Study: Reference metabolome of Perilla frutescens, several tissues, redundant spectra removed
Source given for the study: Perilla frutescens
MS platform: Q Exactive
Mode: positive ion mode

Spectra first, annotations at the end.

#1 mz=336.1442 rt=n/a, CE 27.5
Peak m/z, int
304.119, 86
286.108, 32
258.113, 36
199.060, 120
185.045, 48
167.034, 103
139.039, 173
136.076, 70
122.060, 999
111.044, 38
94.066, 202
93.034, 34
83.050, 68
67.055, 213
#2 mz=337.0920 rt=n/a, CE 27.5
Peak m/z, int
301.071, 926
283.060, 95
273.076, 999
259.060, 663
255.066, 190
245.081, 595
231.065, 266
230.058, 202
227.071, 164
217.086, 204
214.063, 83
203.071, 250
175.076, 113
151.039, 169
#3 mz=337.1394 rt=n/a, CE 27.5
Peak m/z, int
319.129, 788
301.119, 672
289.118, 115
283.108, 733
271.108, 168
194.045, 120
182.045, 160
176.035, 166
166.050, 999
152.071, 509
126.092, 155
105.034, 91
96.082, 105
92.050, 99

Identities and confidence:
1 (336.1442): Composition C17H22NO6+; not identified further. Confidence 0.99.
Annotated peaks: 67.055 = C5H7+ | 83.050 = C5H7O+ | 94.066 = C6H8N+ | 122.060 = C7H8NO+ | 136.076 = C8H10NO+ | 139.039 = C7H7O3+ (C10H15NO3 lost) | 167.034 = C8H7O4+ (C9H15NO2 lost) | 185.045 = C8H9O5+ (C9H13NO lost) | 199.060 = C9H11O5+ (C8H11NO lost) | 304.119 = C16H18NO5+ (CH4O lost)
2 (337.0920): Likely formula C16H16O8 ([M+H]+, ion C16H17O8+).
Possible structures for C16H16O8 [M+H]+ (probability): Altersolanol A, COc1cc(O)c2c(c1)C(=O)C1=C(C2=O)C(O)C(O)C(C)(O)C1O, p=42% | Altersolanol F, COc1cc(O)cc2c1C(=O)C1=C(C2=O)C(O)C(C)(O)C(O)C1O, p=15% | Bostrycin, COc1cc(O)c2c(c1O)C(=O)C1=C(C2=O)C(O)C(O)C(C)(O)C1, p=3% | something else, p=40%
Annotated peaks: 151.039 = C8H7O3+ (C8H10O5 lost) | 175.076 = C11H11O2+ (C5H6O6 lost) | 203.071 = C12H11O3+ (C4H6O5 lost) | 217.086 = C13H13O3+ (C3H4O5 lost) | 227.071 = C14H11O3+ (C2H6O5 lost) | 230.058 = C13H10O4+• | 231.065 = C13H11O4+ (C3H6O4 lost) | 245.081 = C14H13O4+ (C2H4O4 lost) | 255.066 = C15H11O4+ (CH6O4 lost) | 259.060 = C14H11O5+ (C2H6O3 lost) | 273.076 = C15H13O5+ (CH2O2 + H2O lost) | 283.060 = C16H11O5+ (3 H2O lost) | 301.071 = C16H13O6+ (2 H2O lost)
3 (337.1394): Likely formula C16H20N2O6 ([M+H]+, ion C16H21N2O6+). Confidence 0.99.
Annotated peaks: 92.050 = C6H6N+ | 96.082 = C6H10N+ | 105.034 = C7H5O+ | 126.092 = C7H12NO+ | 152.071 = C8H10NO2+ (C8H11NO4 lost) | 166.050 = C8H8NO3+ (C8H13NO3 lost) | 176.035 = C9H6NO3+ (C7H15NO3 lost) | 182.045 = C8H8NO4+ (C8H13NO2 lost) | 194.045 = C9H8NO4+ (C7H13NO2 lost) | 271.108 = C15H15N2O3+ (CH6O3 lost) | 283.108 = C16H15N2O3+ (3 H2O lost) | 301.119 = C16H17N2O4+ (2 H2O lost) | 319.129 = C16H19N2O5+ (H2O lost)
